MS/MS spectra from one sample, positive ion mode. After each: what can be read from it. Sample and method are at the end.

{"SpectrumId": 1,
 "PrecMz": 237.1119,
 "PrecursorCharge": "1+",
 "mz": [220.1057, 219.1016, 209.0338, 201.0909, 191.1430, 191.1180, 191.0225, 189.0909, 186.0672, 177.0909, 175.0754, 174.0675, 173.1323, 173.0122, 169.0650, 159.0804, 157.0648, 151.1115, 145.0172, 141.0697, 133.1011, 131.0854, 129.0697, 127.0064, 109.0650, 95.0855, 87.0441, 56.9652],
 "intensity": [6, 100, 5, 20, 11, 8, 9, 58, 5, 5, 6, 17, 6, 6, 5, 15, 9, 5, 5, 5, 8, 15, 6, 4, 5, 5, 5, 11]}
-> Composition C13H17O4+; not identified further. tR 122 s.
Assigned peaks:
87.0441: C4H7O2+ (C9H10O2 lost)
95.0855: C7H11+ (C6H6O4 lost)
109.0650: C7H9O+ (C6H8O3 lost)
129.0697: C10H9+ (C3H8O4 lost)
131.0854: C10H11+ (C3H6O4 lost)
133.1011: C10H13+ (C3H4O4 lost)
141.0697: C11H9+ (C2H8O4 lost)
151.1115: C10H15O+ (C3H2O3 lost)
157.0648: C11H9O+ (C2H8O3 lost)
159.0804: C11H11O+ (C2H6O3 lost)
169.0650: C12H9O+ (CH8O3 lost)
174.0675: C11H10O2+•
175.0754: C11H11O2+ (C2H6O2 lost)
177.0909: C11H13O2+ (C2H4O2 lost)
189.0909: C12H13O2+ (CH4O2 lost)
201.0909: C13H13O2+ (2 H2O lost)
219.1016: C13H15O3+ (H2O lost)

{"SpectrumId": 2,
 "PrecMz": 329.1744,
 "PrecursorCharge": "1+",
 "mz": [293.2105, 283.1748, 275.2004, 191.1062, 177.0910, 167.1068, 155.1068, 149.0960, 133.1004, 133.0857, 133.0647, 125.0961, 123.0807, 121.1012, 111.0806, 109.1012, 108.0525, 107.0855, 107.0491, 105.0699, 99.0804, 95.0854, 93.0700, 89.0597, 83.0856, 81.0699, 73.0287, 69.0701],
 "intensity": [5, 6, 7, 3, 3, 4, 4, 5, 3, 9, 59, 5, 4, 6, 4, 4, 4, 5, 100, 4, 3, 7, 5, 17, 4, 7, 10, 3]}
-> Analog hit: 1,7-bis(4-hydroxyphenyl)heptan-3-one | O=C(CCCCc1ccc(O)cc1)CCc1ccc(O)cc1 | [M+H]+ | delta +30.0106 | +CH2O. Ion C20H25O4+, neutral C20H24O4. The link is tentative. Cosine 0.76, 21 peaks. tR 194 s.
Assigned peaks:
69.0701: C5H9+
81.0699: C6H9+
83.0856: C6H11+
93.0700: C7H9+
95.0854: C7H11+
99.0804: C6H11O+
105.0699: C8H9+
107.0491: C7H7O+
107.0855: C8H11+
109.1012: C8H13+
111.0806: C7H11O+
121.1012: C9H13+
123.0807: C8H11O+
125.0961: C8H13O+
133.0647: C9H9O+ (C11H16O3 lost)
133.1004: C10H13+ (C10H12O4 lost)
149.0960: C10H13O+ (C10H12O3 lost)
177.0910: C11H13O2+ (C9H12O2 lost)

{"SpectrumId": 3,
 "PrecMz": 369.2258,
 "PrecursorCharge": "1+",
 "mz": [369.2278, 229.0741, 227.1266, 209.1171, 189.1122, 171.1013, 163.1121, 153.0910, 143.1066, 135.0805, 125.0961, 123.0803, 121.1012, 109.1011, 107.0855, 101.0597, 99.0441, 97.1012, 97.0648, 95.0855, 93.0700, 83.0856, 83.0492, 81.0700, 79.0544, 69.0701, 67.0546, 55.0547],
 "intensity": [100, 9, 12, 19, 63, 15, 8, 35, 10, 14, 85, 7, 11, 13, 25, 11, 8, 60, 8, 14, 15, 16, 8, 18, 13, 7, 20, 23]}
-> Composition C20H33O6+; not identified further. tR 186 s.
Assigned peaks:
55.0547: C4H7+
67.0546: C5H7+
69.0701: C5H9+
79.0544: C6H7+
81.0700: C6H9+
83.0492: C5H7O+
83.0856: C6H11+
93.0700: C7H9+
95.0855: C7H11+
97.0648: C6H9O+
97.1012: C7H13+
99.0441: C5H7O2+
101.0597: C5H9O2+
107.0855: C8H11+
109.1011: C8H13+
121.1012: C9H13+
123.0803: C8H11O+
125.0961: C8H13O+
135.0805: C9H11O+
143.1066: C8H15O2+
153.0910: C9H13O2+
163.1121: C11H15O+
171.1013: C9H15O3+ (C11H18O3 lost)
189.1122: C9H17O4+ (C11H16O2 lost)
209.1171: C12H17O3+ (C8H16O3 lost)
369.2278: C20H33O6+ precursor

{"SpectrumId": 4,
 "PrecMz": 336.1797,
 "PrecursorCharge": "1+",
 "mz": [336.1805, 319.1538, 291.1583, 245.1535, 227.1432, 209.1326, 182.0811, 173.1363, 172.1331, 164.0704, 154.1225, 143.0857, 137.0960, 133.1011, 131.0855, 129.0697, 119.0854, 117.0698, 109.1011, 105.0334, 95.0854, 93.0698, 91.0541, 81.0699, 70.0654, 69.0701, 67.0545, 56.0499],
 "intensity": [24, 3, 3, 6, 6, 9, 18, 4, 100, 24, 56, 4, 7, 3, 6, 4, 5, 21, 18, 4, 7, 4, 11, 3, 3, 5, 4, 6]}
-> Composition C18H26NO5+; not identified further. tR 135 s.
Assigned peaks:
56.0499: C3H6N+
67.0545: C5H7+
69.0701: C5H9+
91.0541: C7H7+
95.0854: C7H11+
105.0334: C7H5O+
109.1011: C8H13+
117.0698: C9H9+
119.0854: C9H11+
129.0697: C10H9+
131.0855: C10H11+
137.0960: C9H13O+ (C9H13NO4 lost)
143.0857: C11H11+ (C7H15NO5 lost)
154.1225: C9H16NO+ (C9H10O4 lost)
164.0704: C9H10NO2+ (C9H16O3 lost)
172.1331: C9H18NO2+ (C9H8O3 lost)
182.0811: C9H12NO3+ (C9H14O2 lost)
209.1326: C16H17+ (C2H9NO5 lost)
227.1432: C16H19O+ (C2H7NO4 lost)
245.1535: C16H21O2+ (C2H5NO3 lost)
336.1805: C18H26NO5+ precursor

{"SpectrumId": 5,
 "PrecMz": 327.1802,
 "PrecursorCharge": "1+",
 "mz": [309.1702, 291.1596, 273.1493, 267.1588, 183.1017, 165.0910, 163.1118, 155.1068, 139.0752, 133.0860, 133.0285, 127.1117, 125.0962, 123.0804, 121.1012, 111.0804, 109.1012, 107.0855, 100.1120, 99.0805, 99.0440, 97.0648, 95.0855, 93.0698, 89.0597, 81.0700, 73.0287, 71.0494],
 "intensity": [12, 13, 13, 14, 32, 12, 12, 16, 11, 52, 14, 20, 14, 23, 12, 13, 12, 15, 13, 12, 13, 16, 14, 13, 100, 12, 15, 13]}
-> Composition C17H27O6+; not identified further. tR 171 s.
Assigned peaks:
71.0494: C4H7O+
73.0287: C3H5O2+
81.0700: C6H9+
89.0597: C4H9O2+
93.0698: C7H9+
95.0855: C7H11+
97.0648: C6H9O+
99.0440: C5H7O2+
99.0805: C6H11O+
107.0855: C8H11+
109.1012: C8H13+
111.0804: C7H11O+
121.1012: C9H13+
123.0804: C8H11O+
125.0962: C8H13O+
127.1117: C8H15O+
133.0285: C8H5O2+ (C9H22O4 lost)
133.0860: C6H13O3+ (C11H14O3 lost)
139.0752: C8H11O2+ (C9H16O4 lost)
155.1068: C9H15O2+ (C8H12O4 lost)
163.1118: C11H15O+ (C6H12O5 lost)
165.0910: C10H13O2+ (C7H14O4 lost)
183.1017: C10H15O3+ (C7H12O3 lost)
267.1588: C15H23O4+ (C2H4O2 lost)
273.1493: C17H21O3+ (3 H2O lost)
291.1596: C17H23O4+ (2 H2O lost)
309.1702: C17H25O5+ (H2O lost)

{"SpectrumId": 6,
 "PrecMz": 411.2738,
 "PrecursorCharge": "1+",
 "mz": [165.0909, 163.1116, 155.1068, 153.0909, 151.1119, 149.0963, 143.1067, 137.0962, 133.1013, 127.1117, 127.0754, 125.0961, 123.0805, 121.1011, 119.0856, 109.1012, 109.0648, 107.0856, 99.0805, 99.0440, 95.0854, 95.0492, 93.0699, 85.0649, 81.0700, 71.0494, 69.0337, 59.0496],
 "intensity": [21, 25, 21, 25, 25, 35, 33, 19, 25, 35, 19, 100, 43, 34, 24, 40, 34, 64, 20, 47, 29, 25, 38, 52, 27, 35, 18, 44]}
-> Composition C23H39O6+; not identified further. tR 181 s.
Assigned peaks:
59.0496: C3H7O+
69.0337: C4H5O+
71.0494: C4H7O+
81.0700: C6H9+
85.0649: C5H9O+
93.0699: C7H9+
95.0492: C6H7O+
95.0854: C7H11+
99.0440: C5H7O2+
99.0805: C6H11O+
107.0856: C8H11+
109.0648: C7H9O+
109.1012: C8H13+
119.0856: C9H11+
121.1011: C9H13+
123.0805: C8H11O+
125.0961: C8H13O+
127.0754: C7H11O2+
127.1117: C8H15O+
133.1013: C10H13+
137.0962: C9H13O+
143.1067: C8H15O2+
149.0963: C10H13O+
151.1119: C10H15O+
153.0909: C9H13O2+
155.1068: C9H15O2+
163.1116: C11H15O+
165.0909: C10H13O2+

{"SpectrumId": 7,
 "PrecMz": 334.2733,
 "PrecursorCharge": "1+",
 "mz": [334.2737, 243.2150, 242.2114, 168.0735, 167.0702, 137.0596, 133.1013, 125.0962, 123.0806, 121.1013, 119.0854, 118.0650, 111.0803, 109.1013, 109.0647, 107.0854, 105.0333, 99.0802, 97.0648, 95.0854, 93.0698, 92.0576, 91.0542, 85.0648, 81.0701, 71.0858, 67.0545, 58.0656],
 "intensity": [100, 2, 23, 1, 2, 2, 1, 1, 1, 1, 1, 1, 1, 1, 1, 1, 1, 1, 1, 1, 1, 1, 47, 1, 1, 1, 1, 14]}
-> Ion C21H36NO2+, likely [M]+ of C21H36NO2; structure open. tR 185 s.
Assigned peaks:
58.0656: C3H8N+
91.0542: C7H7+
137.0596: C8H9O2+ (C13H27N lost)
242.2114: C14H28NO2+ (C7H8 lost)
334.2737: C21H36NO2+ precursor
Possible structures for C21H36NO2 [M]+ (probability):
0.22 C[N+](C)(CCCCCCCCCCCC(=O)O)Cc1ccccc1 (in silico)
0.78 none of these

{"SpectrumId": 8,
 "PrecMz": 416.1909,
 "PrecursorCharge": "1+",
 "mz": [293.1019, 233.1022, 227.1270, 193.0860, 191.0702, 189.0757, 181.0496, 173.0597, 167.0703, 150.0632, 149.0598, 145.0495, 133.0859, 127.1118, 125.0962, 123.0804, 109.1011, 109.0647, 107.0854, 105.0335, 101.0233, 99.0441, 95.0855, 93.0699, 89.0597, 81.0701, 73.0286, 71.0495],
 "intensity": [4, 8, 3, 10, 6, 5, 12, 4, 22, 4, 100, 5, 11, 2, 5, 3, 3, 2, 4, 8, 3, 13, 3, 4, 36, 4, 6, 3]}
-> Ion C19H30NO9+, likely [M+NH4]+ of C19H26O9; structure open. tR 179 s.
Assigned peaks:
73.0286: C3H5O2+
81.0701: C6H9+
89.0597: C4H9O2+
99.0441: C5H7O2+
105.0335: C7H5O+
107.0854: C8H11+
125.0962: C8H13O+
133.0859: C6H13O3+
145.0495: C6H9O4+
149.0598: C9H9O2+
167.0703: C9H11O3+
173.0597: C11H9O2+
181.0496: C9H9O4+
189.0757: C8H13O5+
191.0702: C11H11O3+
193.0860: C11H13O3+
233.1022: C10H17O6+ (C9H13NO3 lost)
Possible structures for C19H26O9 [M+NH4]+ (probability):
0.11 O=C(CCC(=O)OCCOCCOC(=O)c1ccccc1)OCCOCCO (in silico)
0.89 none of these

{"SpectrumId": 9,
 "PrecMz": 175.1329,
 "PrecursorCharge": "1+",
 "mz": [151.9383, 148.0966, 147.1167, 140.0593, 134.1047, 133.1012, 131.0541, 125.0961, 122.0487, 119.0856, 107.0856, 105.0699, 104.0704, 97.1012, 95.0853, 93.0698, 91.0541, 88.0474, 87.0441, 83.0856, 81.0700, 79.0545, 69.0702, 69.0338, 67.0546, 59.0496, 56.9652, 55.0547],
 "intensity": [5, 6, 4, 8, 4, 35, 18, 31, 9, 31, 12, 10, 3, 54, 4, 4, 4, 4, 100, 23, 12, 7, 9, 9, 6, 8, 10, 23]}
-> Ion C9H19O3+, likely [M+H]+ of C9H18O3; structure open. tR 161 s.
Assigned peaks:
55.0547: C4H7+ (C5H12O3 lost)
59.0496: C3H7O+ (C6H12O2 lost)
67.0546: C5H7+ (C4H12O3 lost)
69.0338: C4H5O+ (C5H14O2 lost)
69.0702: C5H9+ (C4H10O3 lost)
79.0545: C6H7+ (C3H12O3 lost)
81.0700: C6H9+ (C3H10O3 lost)
83.0856: C6H11+ (C3H8O3 lost)
87.0441: C4H7O2+ (C5H12O lost)
95.0853: C7H11+ (C2H8O3 lost)
97.1012: C7H13+ (C2H6O3 lost)
105.0699: C8H9+ (CH10O3 lost)
107.0856: C8H11+ (CH8O3 lost)
125.0961: C8H13O+ (CH6O2 lost)

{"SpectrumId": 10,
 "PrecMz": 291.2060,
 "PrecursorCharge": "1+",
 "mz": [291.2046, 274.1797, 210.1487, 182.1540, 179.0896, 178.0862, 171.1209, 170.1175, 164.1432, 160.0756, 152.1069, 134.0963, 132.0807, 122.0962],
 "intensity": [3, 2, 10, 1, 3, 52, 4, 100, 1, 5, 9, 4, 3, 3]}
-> Ion formula probably C17H27N2O2+. tR 141 s.
Assigned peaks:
152.1069: C9H14NO+ (C8H13NO lost)
160.0756: C10H10NO+ (C7H17NO lost)
170.1175: C9H16NO2+ (C8H11N lost)
178.0862: C10H12NO2+ (C7H15N lost)
210.1487: C12H20NO2+ (C5H7N lost)
291.2046: C17H27N2O2+ precursor

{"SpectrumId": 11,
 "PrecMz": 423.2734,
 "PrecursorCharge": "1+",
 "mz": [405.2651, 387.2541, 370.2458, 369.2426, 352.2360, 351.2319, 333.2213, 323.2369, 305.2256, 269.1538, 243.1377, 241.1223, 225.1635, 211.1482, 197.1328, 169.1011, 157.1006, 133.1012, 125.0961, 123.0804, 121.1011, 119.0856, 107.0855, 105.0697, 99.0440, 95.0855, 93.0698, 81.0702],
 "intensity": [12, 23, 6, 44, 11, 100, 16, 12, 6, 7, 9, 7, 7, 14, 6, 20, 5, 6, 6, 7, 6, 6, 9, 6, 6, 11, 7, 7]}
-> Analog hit: 3a-7,12-diketo-cholanic-acid | CC(CCC(=O)O)C1CCC2C3C(=O)CC4CC(O)CCC4(C)C3CC(=O)C12C | [M+H]+ | delta +18.0106 | +H2O. That gives C24H39O6+. Treat the relationship as a lead only. tR 180 s.
Assigned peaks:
93.0698: C7H9+
95.0855: C7H11+
105.0697: C8H9+
107.0855: C8H11+
119.0856: C9H11+
121.1011: C9H13+
123.0804: C8H11O+
125.0961: C8H13O+
133.1012: C10H13+
157.1006: C12H13+
169.1011: C13H13+
197.1328: C15H17+
211.1482: C16H19+
305.2256: C23H29+ (CH10O6 lost)
323.2369: C23H31O+ (CH8O5 lost)
333.2213: C24H29O+ (H10O5 lost)
351.2319: C24H31O2+ (H8O4 lost)
369.2426: C24H33O3+ (3 H2O lost)
387.2541: C24H35O4+ (2 H2O lost)
405.2651: C24H37O5+ (H2O lost)

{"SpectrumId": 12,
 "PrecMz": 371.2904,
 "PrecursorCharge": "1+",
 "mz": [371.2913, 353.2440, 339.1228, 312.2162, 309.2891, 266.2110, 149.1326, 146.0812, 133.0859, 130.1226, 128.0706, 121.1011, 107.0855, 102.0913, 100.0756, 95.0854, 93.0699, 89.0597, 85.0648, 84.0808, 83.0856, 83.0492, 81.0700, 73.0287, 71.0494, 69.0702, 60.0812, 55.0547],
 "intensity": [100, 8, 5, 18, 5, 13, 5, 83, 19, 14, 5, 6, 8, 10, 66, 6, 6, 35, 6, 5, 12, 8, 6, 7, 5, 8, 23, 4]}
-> Composition C20H39N2O4+; not identified further. tR 172 s.
Assigned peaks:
55.0547: C4H7+
60.0812: C3H10N+
69.0702: C5H9+
71.0494: C4H7O+
73.0287: C3H5O2+
81.0700: C6H9+
83.0492: C5H7O+
83.0856: C6H11+
84.0808: C5H10N+
85.0648: C5H9O+
93.0699: C7H9+
95.0854: C7H11+
100.0756: C5H10NO+
102.0913: C5H12NO+
107.0855: C8H11+
121.1011: C9H13+
128.0706: C6H10NO2+
130.1226: C7H16NO+
146.0812: C6H12NO3+
149.1326: C11H17+
266.2110: C16H28NO2+ (C4H11NO2 lost)
309.2891: C19H37N2O+ (CH2O3 lost)
312.2162: C17H30NO4+ (C3H9N lost)
371.2913: C20H39N2O4+ precursor

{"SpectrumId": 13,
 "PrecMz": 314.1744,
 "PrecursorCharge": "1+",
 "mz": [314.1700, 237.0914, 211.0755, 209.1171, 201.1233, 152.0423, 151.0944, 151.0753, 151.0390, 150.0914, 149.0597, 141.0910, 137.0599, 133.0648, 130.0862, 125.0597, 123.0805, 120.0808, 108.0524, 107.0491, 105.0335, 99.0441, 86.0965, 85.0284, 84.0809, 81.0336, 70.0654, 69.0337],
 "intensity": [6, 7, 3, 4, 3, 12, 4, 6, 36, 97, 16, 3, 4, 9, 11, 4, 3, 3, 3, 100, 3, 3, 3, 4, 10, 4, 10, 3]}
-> Composition C19H24NO3+; not identified further. tR 126 s.
Assigned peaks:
70.0654: C4H8N+
84.0809: C5H10N+
107.0491: C7H7O+
130.0862: C6H12NO2+ (C13H12O lost)
133.0648: C9H9O+ (C10H15NO2 lost)
149.0597: C9H9O2+ (C10H15NO lost)
150.0914: C9H12NO+ (C10H12O2 lost)
151.0390: C8H7O3+ (C11H17N lost)
151.0753: C9H11O2+ (C10H13NO lost)
237.0914: C16H13O2+ (C3H11NO lost)

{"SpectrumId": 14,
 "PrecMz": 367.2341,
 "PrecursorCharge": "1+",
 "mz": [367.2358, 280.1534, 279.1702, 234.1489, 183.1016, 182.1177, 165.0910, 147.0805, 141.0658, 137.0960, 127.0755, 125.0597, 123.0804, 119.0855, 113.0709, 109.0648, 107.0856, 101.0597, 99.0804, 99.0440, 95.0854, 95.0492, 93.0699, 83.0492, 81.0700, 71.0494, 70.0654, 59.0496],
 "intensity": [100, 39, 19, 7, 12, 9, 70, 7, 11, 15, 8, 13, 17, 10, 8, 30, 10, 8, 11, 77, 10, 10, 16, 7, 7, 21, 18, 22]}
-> Formula only (level 4): C18H30N4O4, [M+H]+. tR 165 s.
Assigned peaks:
59.0496: C3H7O+
70.0654: C4H8N+
71.0494: C4H7O+
81.0700: C6H9+
83.0492: C5H7O+
93.0699: C7H9+
95.0492: C6H7O+
95.0854: C7H11+
99.0440: C5H7O2+
99.0804: C6H11O+
101.0597: C5H9O2+
107.0856: C8H11+
109.0648: C7H9O+
113.0709: C5H9N2O+
119.0855: C9H11+
123.0804: C8H11O+
125.0597: C7H9O2+
127.0755: C7H11O2+
137.0960: C9H13O+
141.0658: C6H9N2O2+
147.0805: C10H11O+
165.0910: C10H13O2+
182.1177: C10H16NO2+ (C8H15N3O2 lost)
183.1016: C10H15O3+ (C8H16N4O lost)
234.1489: C14H20NO2+ (C4H11N3O2 lost)
279.1702: C15H23N2O3+ (C3H8N2O lost)
280.1534: C15H22NO4+ (C3H9N3 lost)
367.2358: C18H31N4O4+ precursor

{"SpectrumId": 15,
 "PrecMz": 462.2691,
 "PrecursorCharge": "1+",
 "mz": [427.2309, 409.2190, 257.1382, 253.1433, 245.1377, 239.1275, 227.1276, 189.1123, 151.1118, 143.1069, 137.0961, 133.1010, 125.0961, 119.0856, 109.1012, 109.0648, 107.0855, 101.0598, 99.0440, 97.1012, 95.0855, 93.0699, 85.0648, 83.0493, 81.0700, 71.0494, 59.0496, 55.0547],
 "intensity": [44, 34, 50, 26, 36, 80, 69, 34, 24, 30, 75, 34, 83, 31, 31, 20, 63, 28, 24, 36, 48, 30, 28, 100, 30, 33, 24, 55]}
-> Ion C22H40NO9+, likely [M+NH4]+ of C22H36O9; structure open. tR 196 s.
Assigned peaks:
55.0547: C4H7+
59.0496: C3H7O+
71.0494: C4H7O+
81.0700: C6H9+
83.0493: C5H7O+
85.0648: C5H9O+
93.0699: C7H9+
95.0855: C7H11+
97.1012: C7H13+
99.0440: C5H7O2+
101.0598: C5H9O2+
107.0855: C8H11+
109.0648: C7H9O+
109.1012: C8H13+
119.0856: C9H11+
125.0961: C8H13O+
133.1010: C10H13+
137.0961: C9H13O+
143.1069: C8H15O2+
151.1118: C10H15O+
189.1123: C9H17O4+
227.1276: C12H19O4+
239.1275: C13H19O4+
245.1377: C12H21O5+
253.1433: C14H21O4+
257.1382: C13H21O5+
427.2309: C22H35O8+ (H2O + NH3 lost)

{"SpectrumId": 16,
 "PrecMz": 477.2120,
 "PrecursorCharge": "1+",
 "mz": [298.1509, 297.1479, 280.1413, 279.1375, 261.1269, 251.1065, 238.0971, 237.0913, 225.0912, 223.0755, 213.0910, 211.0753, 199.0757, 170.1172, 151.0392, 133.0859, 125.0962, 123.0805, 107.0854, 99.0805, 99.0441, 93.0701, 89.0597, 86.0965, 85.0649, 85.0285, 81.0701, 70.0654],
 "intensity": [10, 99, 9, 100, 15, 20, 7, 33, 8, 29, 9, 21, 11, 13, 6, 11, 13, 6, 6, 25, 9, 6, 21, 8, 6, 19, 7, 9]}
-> Ion C25H33O9+, likely [M+H]+ of C25H32O9; structure open. tR 147 s.
Assigned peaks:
81.0701: C6H9+
85.0285: C4H5O2+
85.0649: C5H9O+
89.0597: C4H9O2+
93.0701: C7H9+
99.0441: C5H7O2+
99.0805: C6H11O+
107.0854: C8H11+
123.0805: C8H11O+
125.0962: C8H13O+
133.0859: C6H13O3+
151.0392: C8H7O3+
199.0757: C13H11O2+
211.0753: C14H11O2+
213.0910: C14H13O2+
223.0755: C15H11O2+
225.0912: C15H13O2+
237.0913: C16H13O2+
251.1065: C17H15O2+
261.1269: C19H17O+
279.1375: C19H19O2+ (C6H14O7 lost)
297.1479: C19H21O3+ (C6H12O6 lost)

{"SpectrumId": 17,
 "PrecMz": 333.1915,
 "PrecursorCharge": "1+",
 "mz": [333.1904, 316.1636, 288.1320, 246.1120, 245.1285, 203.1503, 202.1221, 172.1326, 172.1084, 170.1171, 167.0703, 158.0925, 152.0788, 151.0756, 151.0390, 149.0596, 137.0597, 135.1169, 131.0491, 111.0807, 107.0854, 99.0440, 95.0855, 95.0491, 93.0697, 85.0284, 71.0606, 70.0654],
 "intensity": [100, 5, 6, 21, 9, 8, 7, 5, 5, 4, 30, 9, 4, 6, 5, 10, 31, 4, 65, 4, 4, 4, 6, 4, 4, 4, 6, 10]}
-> C17H25N4O3+ fits the precursor and fragments; [M+H]+ of C17H24N4O3. Structure not assigned. tR 127 s.
Assigned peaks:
70.0654: C4H8N+
71.0606: C3H7N2+
85.0284: C4H5O2+
93.0697: C7H9+
95.0491: C6H7O+
95.0855: C7H11+
99.0440: C5H7O2+
107.0854: C8H11+
111.0807: C7H11O+
131.0491: C9H7O+
135.1169: C10H15+ (C7H10N4O3 lost)
137.0597: C8H9O2+ (C9H16N4O lost)
149.0596: C9H9O2+ (C8H16N4O lost)
151.0390: C8H7O3+ (C9H18N4 lost)
151.0756: C9H11O2+ (C8H14N4O lost)
158.0925: C6H12N3O2+ (C11H13NO lost)
167.0703: C9H11O3+ (C8H14N4 lost)
170.1171: C9H16NO2+ (C8H9N3O lost)
172.1084: C7H14N3O2+ (C10H11NO lost)
172.1326: C9H18NO2+ (C8H7N3O lost)
202.1221: C13H16NO+ (C4H9N3O2 lost)
203.1503: C8H19N4O2+ (C9H6O lost)
245.1285: C14H17N2O2+ (C3H8N2O lost)
246.1120: C14H16NO3+ (C3H9N3 lost)
333.1904: C17H25N4O3+ precursor

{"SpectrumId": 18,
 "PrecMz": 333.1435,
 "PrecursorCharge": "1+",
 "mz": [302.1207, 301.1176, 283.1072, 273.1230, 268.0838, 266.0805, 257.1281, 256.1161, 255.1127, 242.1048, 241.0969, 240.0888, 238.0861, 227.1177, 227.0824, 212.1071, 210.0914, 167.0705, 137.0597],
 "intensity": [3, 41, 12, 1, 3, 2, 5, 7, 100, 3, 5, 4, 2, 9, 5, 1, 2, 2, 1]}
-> Ion C17H21N2O5+, likely [M+H]+ of C17H20N2O5; structure open. tR 148 s.
Assigned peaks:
227.0824: C13H11N2O2+ (C4H10O3 lost)
227.1177: C14H15N2O+ (C3H6O4 lost)
241.0969: C14H13N2O2+ (C3H8O3 lost)
255.1127: C15H15N2O2+ (C2H6O3 lost)
257.1281: C15H17N2O2+ (C2H4O3 lost)
283.1072: C16H15N2O3+ (CH6O2 lost)
301.1176: C16H17N2O4+ (CH4O lost)

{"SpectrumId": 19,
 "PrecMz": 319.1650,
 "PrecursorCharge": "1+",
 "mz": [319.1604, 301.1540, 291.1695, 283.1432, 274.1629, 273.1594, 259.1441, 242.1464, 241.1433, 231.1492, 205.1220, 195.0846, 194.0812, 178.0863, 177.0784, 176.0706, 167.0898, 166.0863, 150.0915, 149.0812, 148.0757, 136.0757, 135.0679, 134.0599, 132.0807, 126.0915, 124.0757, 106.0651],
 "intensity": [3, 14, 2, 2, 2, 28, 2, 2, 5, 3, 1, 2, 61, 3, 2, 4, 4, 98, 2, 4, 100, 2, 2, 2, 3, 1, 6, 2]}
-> Ion C17H23N2O4+, likely [M+H]+ of C17H22N2O4; structure open. tR 153 s.
Assigned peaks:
124.0757: C7H10NO+ (C10H13NO3 lost)
148.0757: C9H10NO+ (C8H13NO3 lost)
166.0863: C9H12NO2+ (C8H11NO2 lost)
176.0706: C10H10NO2+ (C7H13NO2 lost)
194.0812: C10H12NO3+ (C7H11NO lost)
241.1433: C13H21O4+ (C4H2N2 lost)
273.1594: C16H21N2O2+ (CH2O2 lost)
301.1540: C17H21N2O3+ (H2O lost)

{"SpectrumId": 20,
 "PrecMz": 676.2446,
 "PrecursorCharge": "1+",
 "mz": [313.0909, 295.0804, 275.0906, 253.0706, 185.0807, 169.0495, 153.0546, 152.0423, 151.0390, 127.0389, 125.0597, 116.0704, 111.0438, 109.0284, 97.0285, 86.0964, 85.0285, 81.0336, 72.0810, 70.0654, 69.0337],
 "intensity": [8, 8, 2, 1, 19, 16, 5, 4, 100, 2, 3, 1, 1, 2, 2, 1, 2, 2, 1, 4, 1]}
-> Ion C29H42NO17+, likely [M+NH4]+ of C29H38O17; structure open. tR 122 s.
Assigned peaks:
151.0390: C8H7O3+
153.0546: C8H9O3+
169.0495: C8H9O4+
185.0807: C9H13O4+
295.0804: C14H15O7+
313.0909: C14H17O8+

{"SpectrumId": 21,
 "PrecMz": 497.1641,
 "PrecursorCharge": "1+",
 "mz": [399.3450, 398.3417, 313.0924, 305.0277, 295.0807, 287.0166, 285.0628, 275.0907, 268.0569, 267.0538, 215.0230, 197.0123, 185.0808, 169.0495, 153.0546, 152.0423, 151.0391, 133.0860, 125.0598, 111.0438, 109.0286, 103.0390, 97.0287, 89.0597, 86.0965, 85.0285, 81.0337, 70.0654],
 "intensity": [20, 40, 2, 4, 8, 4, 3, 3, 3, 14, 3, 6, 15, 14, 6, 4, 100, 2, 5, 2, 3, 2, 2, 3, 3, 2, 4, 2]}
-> Ion C23H29O12+, likely [M+H]+ of C23H28O12; structure open. tR 149 s.
Assigned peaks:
125.0598: C7H9O2+
151.0391: C8H7O3+
153.0546: C8H9O3+
169.0495: C8H9O4+
185.0808: C9H13O4+
295.0807: C14H15O7+
Possible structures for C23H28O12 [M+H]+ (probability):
0.52 COc1cc(C(=O)OCC2OC(Oc3cc(OC)c(OC)c(OC)c3)C(O)C(O)C2O)ccc1O
0.48 none of these

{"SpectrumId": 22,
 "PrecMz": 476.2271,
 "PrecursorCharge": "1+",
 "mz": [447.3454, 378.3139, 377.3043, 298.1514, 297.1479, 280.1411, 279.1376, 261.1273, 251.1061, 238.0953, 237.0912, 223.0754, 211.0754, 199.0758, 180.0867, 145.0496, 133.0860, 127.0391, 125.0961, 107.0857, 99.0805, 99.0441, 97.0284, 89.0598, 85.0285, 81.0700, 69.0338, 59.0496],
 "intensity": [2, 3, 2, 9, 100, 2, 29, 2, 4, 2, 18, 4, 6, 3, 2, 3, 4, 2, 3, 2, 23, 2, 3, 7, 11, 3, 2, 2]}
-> Ion C25H34NO8+, likely [M+NH4]+ of C25H30O8; structure open. tR 169 s.
Assigned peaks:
85.0285: C4H5O2+
89.0598: C4H9O2+
99.0805: C6H11O+
133.0860: C6H13O3+
211.0754: C14H11O2+
237.0912: C16H13O2+
279.1376: C19H19O2+ (C6H15NO6 lost)
297.1479: C19H21O3+ (C6H13NO5 lost)
Possible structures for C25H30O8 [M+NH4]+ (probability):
0.14 O=C1CCCCc2ccc(O)c(c2)-c2cc(ccc2OC2OC(CO)C(O)C(O)C2O)CC1
0.11 O=C1CCCCc2ccc(OC3OC(CO)C(O)C(O)C3O)c(c2)Oc2ccc(cc2)CC1
0.75 none of these

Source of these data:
Source given for the study: environmental samples
MS platform: Q Exactive
Preparation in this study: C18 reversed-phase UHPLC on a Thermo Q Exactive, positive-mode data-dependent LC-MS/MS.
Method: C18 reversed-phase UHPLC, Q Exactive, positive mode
Title: EMP 500 Metabolomics
Keywords: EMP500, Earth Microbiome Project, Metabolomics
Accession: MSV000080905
